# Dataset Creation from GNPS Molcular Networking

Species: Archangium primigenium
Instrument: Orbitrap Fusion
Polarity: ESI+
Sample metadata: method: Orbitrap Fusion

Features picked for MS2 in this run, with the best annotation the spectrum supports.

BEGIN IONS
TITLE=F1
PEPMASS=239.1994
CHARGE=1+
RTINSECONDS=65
57.070 337 C4H9+
59.049 140 C3H7O+
73.028 498 C3H5O2+
89.059 999
95.085 136 C7H11+
109.101 142 C8H13+
133.085 462
193.158 128 C13H21O+ (C2H6O lost)
195.122 415
221.153 184
END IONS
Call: C15H27O2+; most likely C15H26O2 as [M+H]+. No structure assigned.

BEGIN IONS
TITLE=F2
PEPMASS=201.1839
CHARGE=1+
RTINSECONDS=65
55.054 366 C4H7+
57.070 999 C4H9+
71.049 266 C4H7O+
95.085 126 C7H11+
101.059 573 C5H9O2+
111.044 519
129.054 438
141.091 125
145.101 227
159.116 143
END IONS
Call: C12H25O2+; most likely C12H24O2 as [M+H]+. No structure assigned.

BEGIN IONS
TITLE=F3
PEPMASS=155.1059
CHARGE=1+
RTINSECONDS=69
43.018 267 C2H3O+
67.054 201 C5H7+ (C4H8O2 lost)
71.049 247 C4H7O+ (C5H8O lost)
81.070 255 C6H9+ (C3H6O2 lost)
85.064 168 C5H9O+ (C4H6O lost)
93.069 324 C7H9+ (C2H6O2 lost)
95.085 497 C7H11+ (C2H4O2 lost)
109.101 999 C8H13+ (CH2O2 lost)
137.096 341 C9H13O+ (H2O lost)
155.106 611 C9H15O2+ precursor
END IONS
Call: Composition C9H15O2+; not identified further.

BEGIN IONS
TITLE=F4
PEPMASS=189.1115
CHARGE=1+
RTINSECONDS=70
57.070 30
59.049 31
73.028 999 C3H5O2+
73.064 124 C4H9O+
87.044 30
133.101 32
144.065 779
147.116 41
167.055 33
175.147 112
END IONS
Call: C9H17O4+; most likely C9H16O4 as [M+H]+. No structure assigned.

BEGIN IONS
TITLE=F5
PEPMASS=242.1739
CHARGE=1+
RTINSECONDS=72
57.070 999 C4H9+
69.070 432 C5H9+
71.085 378 C5H11+
81.070 294 C6H9+
83.085 321 C6H11+
95.085 300 C7H11+
99.044 320 C5H7O2+
109.101 328 C8H13+
169.085 323 C9H13O3+ (C4H11N lost)
242.175 619 C13H24NO3+ precursor
END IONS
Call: Composition C13H24NO3+; not identified further.

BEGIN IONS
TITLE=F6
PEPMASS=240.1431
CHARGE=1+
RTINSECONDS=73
57.070 320 C4H9+
73.028 879 C3H5O2+
89.059 999 C4H9O2+
95.085 153 C7H11+
109.101 129 C8H13+
111.080 132 C7H11O+
121.101 104
133.085 464 C6H13O3+
195.122 569 C8H19O5+ (CH3NO lost)
221.153 126
END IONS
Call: Composition C9H22NO6+; not identified further. Likely class: Carboxylic acids and derivatives.

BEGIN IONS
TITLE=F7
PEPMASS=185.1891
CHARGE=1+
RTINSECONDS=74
55.054 503 C4H7+
57.070 307 C4H9+
69.070 999 C5H9+
71.049 82 C4H7O+
71.085 180 C5H11+
83.085 510 C6H11+
85.101 92 C6H13+
97.101 622 C7H13+ (C5H12O lost)
107.085 71
111.116 289 C8H15+ (C4H10O lost)
END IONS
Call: C12H25O+; most likely C12H24O as [M+H]+. No structure assigned.

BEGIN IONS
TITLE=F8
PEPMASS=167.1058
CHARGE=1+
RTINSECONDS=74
43.018 222 C2H3O+
55.054 258 C4H7+
69.070 372 C5H9+ (C5H6O2 lost)
83.085 173 C6H11+ (C4H4O2 lost)
107.085 339 C8H11+ (C2H4O2 lost)
109.064 224 C7H9O+ (C3H6O lost)
121.101 321 C9H13+ (CH2O2 lost)
149.044 208
149.095 209 C10H13O+ (H2O lost)
167.106 999 C10H15O2+ precursor
END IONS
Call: Composition C10H15O2+; not identified further.

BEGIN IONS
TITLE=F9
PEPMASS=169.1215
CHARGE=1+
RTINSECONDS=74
43.018 311 C2H3O+
71.049 192 C4H7O+ (C6H10O lost)
81.070 272 C6H9+ (C4H8O2 lost)
95.085 245 C7H11+ (C3H6O2 lost)
107.085 686 C8H11+ (C2H6O2 lost)
109.064 237 C7H9O+ (C3H8O lost)
109.101 320 C8H13+ (C2H4O2 lost)
123.116 999 C9H15+ (CH2O2 lost)
151.111 455 C10H15O+ (H2O lost)
169.122 484 C10H17O2+ precursor
END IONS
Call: C10H17O2+; most likely C10H16O2 as [M+H]+. No structure assigned.
Structure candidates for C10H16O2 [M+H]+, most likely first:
diosphenol, CC1=C(O)C(=O)C(C(C)C)CC1 0.05
Geranic acid, CC(C)=CCCC(C)=CC(=O)O 0.05
Massoia lactone, CCCCCC1CC=CC(=O)O1 0.04
none of these 0.86

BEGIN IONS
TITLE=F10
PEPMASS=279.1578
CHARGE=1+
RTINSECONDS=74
57.033 60 C3H5O+
57.070 257 C4H9+
59.049 961 C3H7O+
60.044 122
73.028 73 C3H5O2+
87.044 999 C4H7O2+
101.059 258 C5H9O2+
117.091 92 C6H13O2+
149.023 964 C8H5O3+
236.172 101
END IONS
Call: C16H23O4+; most likely C16H22O4 as [M+H]+. No structure assigned.

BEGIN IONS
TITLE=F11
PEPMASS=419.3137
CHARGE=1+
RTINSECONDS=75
57.070 447 C4H9+
59.049 26
71.085 936 C5H11+
72.089 23
85.101 445 C6H13+
127.147 23
149.023 999 C8H5O3+
150.026 51
167.033 67 C8H7O4+
END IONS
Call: Level 4: C26H43O4+.

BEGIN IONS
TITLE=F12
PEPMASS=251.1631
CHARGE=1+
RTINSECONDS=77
57.033 88 C3H5O+
57.070 52 C4H9+
59.049 999 C3H7O+
73.028 261 C3H5O2+
101.059 90 C5H9O2+
117.091 114 C6H13O2+
123.080 62 C8H11O+
215.142 56 C15H19O+ (2 H2O lost)
233.153 151 C15H21O2+ (H2O lost)
251.163 149 C15H23O3+ precursor
END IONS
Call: Composition C15H23O3+; not identified further.

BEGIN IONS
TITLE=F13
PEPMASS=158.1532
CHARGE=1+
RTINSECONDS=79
43.018 341 C2H3O+
55.054 103 C4H7+
57.070 147 C4H9+
69.070 233 C5H9+ (C4H11NO lost)
95.085 123 C7H11+ (C2H9NO lost)
97.101 175 C7H13+ (C2H7NO lost)
102.091 121 C5H12NO+ (C4H8 lost)
111.116 138 C8H15+ (CH5NO lost)
141.090 196
158.153 999 C9H20NO+ precursor
END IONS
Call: C9H20NO+; most likely C9H19NO as [M+H]+. No structure assigned.

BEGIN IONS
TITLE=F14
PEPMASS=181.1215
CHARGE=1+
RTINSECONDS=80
43.018 192 C2H3O+
57.070 211 C4H9+
93.070 213 C7H9+ (C4H8O2 lost)
95.049 256 C6H7O+ (C5H10O lost)
107.085 251 C8H11+ (C3H6O2 lost)
121.101 486 C9H13+ (C2H4O2 lost)
123.080 225 C8H11O+ (C3H6O lost)
135.116 245 C10H15+ (CH2O2 lost)
163.111 280 C11H15O+ (H2O lost)
181.122 999 C11H17O2+ precursor
END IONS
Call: Composition C11H17O2+; not identified further.

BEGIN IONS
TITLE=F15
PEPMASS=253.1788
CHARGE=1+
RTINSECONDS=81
57.070 807 C4H9+
59.049 883 C3H7O+
71.049 485 C4H7O+
81.070 442 C6H9+
95.085 457 C7H11+
109.101 472 C8H13+
189.163 446 C14H21+ (CH2O2 + H2O lost)
197.116 436 C11H17O3+ (C4H8 lost)
217.158 762 C15H21O+ (2 H2O lost)
235.169 999 C15H23O2+ (H2O lost)
END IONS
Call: C15H25O3+; most likely C15H24O3 as [M+H]+. No structure assigned.

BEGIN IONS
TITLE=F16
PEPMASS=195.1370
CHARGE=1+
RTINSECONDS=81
45.033 746 C2H5O+
57.070 109 C4H9+
73.028 92 C3H5O2+
89.059 999
133.085 248
139.111 193 C9H15O+ (C3H4O lost)
149.044 110
167.055 253
168.054 108
195.137 124 C12H19O2+ precursor
END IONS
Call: C12H19O2+; most likely C12H18O2 as [M+H]+. No structure assigned.

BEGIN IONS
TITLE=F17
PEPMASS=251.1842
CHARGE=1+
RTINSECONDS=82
57.033 86 C3H5O+
57.070 49 C4H9+
59.049 999 C3H7O+
73.028 261 C3H5O2+
101.059 88 C5H9O2+
117.090 123 C6H13O2+
123.080 65 C8H11O+
191.142 58
205.158 55
233.153 141
END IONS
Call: C12H27O5+; most likely C12H26O5 as [M+H]+. No structure assigned. Likely class: Organooxygen compounds.
Structure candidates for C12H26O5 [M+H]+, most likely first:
Tetrapropylene glycol, CC(O)COC(C)COC(C)COC(C)CO 0.48
CC(O)COC(C)COCC(C)OCC(C)O 0.06
CCC(O)OC(C)COCC(C)OC(O)CC 0.05
3-[3-[3-(3-hydroxypropoxy)propoxy]propoxy]propan-1-ol, OCCCOCCCOCCCOCCCO 0.03
none of these 0.38

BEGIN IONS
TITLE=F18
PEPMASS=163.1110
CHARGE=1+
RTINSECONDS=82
43.018 418 C2H3O+
45.033 962 C2H5O+
55.054 135 C4H7+
57.070 296 C4H9+
89.059 366
101.096 105
105.069 999 C8H9+ (C3H6O lost)
121.064 235 C8H9O+ (C3H6 lost)
122.096 815
163.111 280 C11H15O+ precursor
END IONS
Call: Composition C11H15O+; not identified further.

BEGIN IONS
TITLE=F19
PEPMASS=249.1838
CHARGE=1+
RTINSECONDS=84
57.033 87 C3H5O+
59.049 999 C3H7O+
73.028 268 C3H5O2+
101.059 81 C5H9O2+
117.091 120 C6H13O2+
123.080 69 C8H11O+
191.142 59 C13H19O+ (C3H6O lost)
205.158 50 C14H21O+ (C2H4O lost)
215.142 58 C15H19O+ (CH6O lost)
233.153 148 C15H21O2+ (CH4 lost)
END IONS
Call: Composition C16H25O2+; not identified further.

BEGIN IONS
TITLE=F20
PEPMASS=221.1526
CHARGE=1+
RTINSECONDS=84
57.070 824 C4H9+
73.028 999 C3H5O2+
89.059 734
111.080 573 C7H11O+
137.096 412 C9H13O+ (C5H8O lost)
153.090 347 C9H13O2+ (C5H8 lost)
165.090 414 C10H13O2+ (C4H8 lost)
175.147 380 C13H19+ (CH2O2 lost)
193.158 675 C13H21O+ (CO lost)
221.153 571 C14H21O2+ precursor
END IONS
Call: Composition C14H21O2+; not identified further.

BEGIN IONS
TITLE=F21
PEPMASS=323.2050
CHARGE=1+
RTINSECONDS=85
57.070 93 C4H9+
59.049 533 C3H7O+
73.028 999 C3H5O2+
73.065 83 C4H9O+
87.044 829 C4H7O2+
95.085 78 C7H11+
101.059 392 C5H9O2+
103.075 73 C5H11O2+
115.075 233 C6H11O2+
299.061 211
END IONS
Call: C15H31O7+; most likely C15H30O7 as [M+H]+. No structure assigned.

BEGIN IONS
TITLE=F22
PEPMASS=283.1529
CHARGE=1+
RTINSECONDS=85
57.070 566 C4H9+
60.044 299
69.070 434 C5H9+
71.085 277 C5H11+
73.028 891 C3H5O2+
83.085 284 C6H11+
87.044 999 C4H7O2+
89.059 539 C4H9O2+
109.101 318 C8H13+
133.086 371 C6H13O3+
END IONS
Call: C15H23O5+; most likely C15H22O5 as [M+H]+. No structure assigned.

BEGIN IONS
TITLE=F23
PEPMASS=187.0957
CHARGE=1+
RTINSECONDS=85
55.054 383 C4H7+
57.070 312 C4H9+
69.070 557 C5H9+
70.073 337
101.059 812 C5H9O2+ (C4H6O2 lost)
111.044 893 C6H7O2+ (C3H8O2 lost)
127.075 330 C7H11O2+ (C2H4O2 lost)
129.054 534 C6H9O3+ (C3H6O lost)
141.090 494 C8H13O2+ (CH2O2 lost)
187.096 999 C9H15O4+ precursor
END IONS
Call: Composition C9H15O4+; not identified further.

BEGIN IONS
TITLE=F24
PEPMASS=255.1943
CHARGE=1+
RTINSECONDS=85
57.070 999 C4H9+
69.070 575 C5H9+
81.070 396 C6H9+
83.085 453 C6H11+
95.085 411 C7H11+
97.101 363 C7H13+
107.085 377 C8H11+
109.101 462 C8H13+
121.101 389 C9H13+
219.174 344 C15H23O+ (2 H2O lost)
END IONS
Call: Composition C15H27O3+; not identified further.

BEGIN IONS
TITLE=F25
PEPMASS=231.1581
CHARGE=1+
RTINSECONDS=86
57.033 599 C3H5O+
57.070 625 C4H9+
60.044 473
69.070 575 C5H9+
86.060 427
95.085 389 C7H11+
97.064 830 C6H9O+
115.075 999 C6H11O2+
187.096 377 C9H15O4+ (C3H8 lost)
195.137 416 C12H19O2+ (2 H2O lost)
END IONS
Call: C12H23O4+; most likely C12H22O4 as [M+H]+. No structure assigned.

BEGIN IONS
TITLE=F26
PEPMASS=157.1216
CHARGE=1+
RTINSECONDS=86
43.018 289 C2H3O+
55.054 329 C4H7+
57.070 324 C4H9+
69.070 999 C5H9+ (C4H8O2 lost)
83.085 343 C6H11+ (C3H6O2 lost)
97.064 437 C6H9O+ (C3H8O lost)
97.101 761 C7H13+ (C2H4O2 lost)
111.116 703 C8H15+ (CH2O2 lost)
139.111 602 C9H15O+ (H2O lost)
157.122 456 C9H17O2+ precursor
END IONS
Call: C9H17O2+; most likely C9H16O2 as [M+H]+. No structure assigned.

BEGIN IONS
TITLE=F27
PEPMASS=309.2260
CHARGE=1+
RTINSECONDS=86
57.033 92 C3H5O+
57.070 35
59.049 999 C3H7O+
73.028 188 C3H5O2+
73.065 105 C4H9O+
87.044 110 C4H7O2+
89.059 41 C4H9O2+
95.085 38
101.059 198 C5H9O2+
117.091 169 C6H13O2+
END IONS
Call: C15H33O6+; most likely C15H32O6 as [M+H]+. No structure assigned. Likely class: Organooxygen compounds.

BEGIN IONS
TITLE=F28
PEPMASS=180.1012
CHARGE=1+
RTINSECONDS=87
43.018 418 C2H3O+
45.033 455 C2H5O+
59.049 630 C3H7O+
73.028 999 C3H5O2+
119.085 457 C9H11+ (CH3NO2 lost)
121.101 742 C9H13+ (CHNO2 lost)
123.080 462 C8H11O+ (C2H3NO lost)
161.096 460
163.111 386
180.101 404 C10H14NO2+ precursor
END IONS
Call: Composition C10H14NO2+; not identified further.

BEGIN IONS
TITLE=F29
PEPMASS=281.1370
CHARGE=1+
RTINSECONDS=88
57.070 665 C4H9+
60.044 367
69.070 343 C5H9+
71.085 303 C5H11+
73.028 906 C3H5O2+
83.085 359 C6H11+
87.044 999 C4H7O2+
89.059 700 C4H9O2+
97.101 344 C7H13+
133.085 397 C6H13O3+
END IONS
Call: Composition C15H21O5+; not identified further.

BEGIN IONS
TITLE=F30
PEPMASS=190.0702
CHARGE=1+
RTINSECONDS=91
57.070 44 C4H9+
59.049 143 C3H7O+
73.028 999 C3H5O2+
73.064 66 C4H9O+
133.101 37
135.116 36
144.065 737 C6H10NO3+ (CH2O2 lost)
145.101 40
173.096 37
175.148 157
END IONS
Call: C7H12NO5+; most likely C7H11NO5 as [M+H]+. No structure assigned. Likely class: Carboxylic acids and derivatives.

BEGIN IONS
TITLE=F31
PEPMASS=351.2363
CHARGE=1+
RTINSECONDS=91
59.049 118 C3H7O+
73.028 49 C3H5O2+
87.044 140 C4H7O2+
101.059 999 C5H9O2+
102.063 38
115.075 22
END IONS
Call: C17H35O7+; most likely C17H34O7 as [M+H]+. No structure assigned.

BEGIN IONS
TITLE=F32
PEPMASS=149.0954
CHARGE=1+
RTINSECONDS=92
43.018 429 C2H3O+
45.033 588 C2H5O+
81.070 178 C6H9+ (C4H4O lost)
89.059 376
107.085 473 C8H11+ (C2H2O lost)
109.064 999 C7H9O+ (C3H4 lost)
109.101 366
123.080 253 C8H11O+ (C2H2 lost)
123.116 299
133.101 204
END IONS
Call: Composition C10H13O+; not identified further.

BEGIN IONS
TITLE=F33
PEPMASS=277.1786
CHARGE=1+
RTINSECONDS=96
57.070 111 C4H9+
60.044 55
73.028 32 C3H5O2+
87.044 110 C4H7O2+
159.117 34 C12H15+
183.116 31 C14H15+ (C3H10O3 lost)
221.117 192 C13H17O3+ (C4H8 lost)
235.169 505 C15H23O2+ (C2H2O lost)
236.172 45
277.179 999 C17H25O3+ precursor
END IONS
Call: Composition C17H25O3+; not identified further.

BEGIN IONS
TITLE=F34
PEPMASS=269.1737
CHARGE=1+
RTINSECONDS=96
57.070 270 C4H9+
71.049 220 C4H7O+
73.028 999 C3H5O2+
89.059 243
95.085 225 C7H11+
99.080 283 C6H11O+
125.096 312 C8H13O+
127.075 393 C7H11O2+
233.153 335 C15H21O2+ (2 H2O lost)
251.164 229 C15H23O3+ (H2O lost)
END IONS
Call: C15H25O4+; most likely C15H24O4 as [M+H]+. No structure assigned.

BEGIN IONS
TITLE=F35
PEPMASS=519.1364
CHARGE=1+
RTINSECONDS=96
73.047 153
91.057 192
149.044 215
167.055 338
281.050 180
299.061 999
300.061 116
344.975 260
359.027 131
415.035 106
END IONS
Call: No confident match or formula.

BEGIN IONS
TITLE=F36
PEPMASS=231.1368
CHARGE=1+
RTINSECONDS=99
57.033 527 C3H5O+
57.070 594 C4H9+
59.049 361 C3H7O+
60.044 511
69.070 553 C5H9+
71.085 349 C5H11+
86.060 348
97.064 582 C6H9O+
115.075 999 C6H11O2+
231.137 894 C15H19O2+ precursor
END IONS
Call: Composition C15H19O2+; not identified further.

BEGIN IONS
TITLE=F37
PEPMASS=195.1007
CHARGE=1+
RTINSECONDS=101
45.033 749 C2H5O+
57.070 127 C4H9+
89.059 999
133.085 245
139.111 208 C9H15O+ (C2O2 lost)
149.044 250
167.055 507
168.054 130
177.127 69
177.163 81
END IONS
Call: C11H15O3+; most likely C11H14O3 as [M+H]+. No structure assigned.

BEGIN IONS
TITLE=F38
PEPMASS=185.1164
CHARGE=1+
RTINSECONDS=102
55.054 448 C4H7+
57.070 282 C4H9+
59.049 69 C3H7O+
69.070 999 C5H9+
71.049 76 C4H7O+
71.085 174 C5H11+
83.085 512 C6H11+
85.101 103 C6H13+
97.101 629 C7H13+ (C3H4O3 lost)
111.116 305 C8H15+ (C2H2O3 lost)
END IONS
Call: C10H17O3+; most likely C10H16O3 as [M+H]+. No structure assigned.
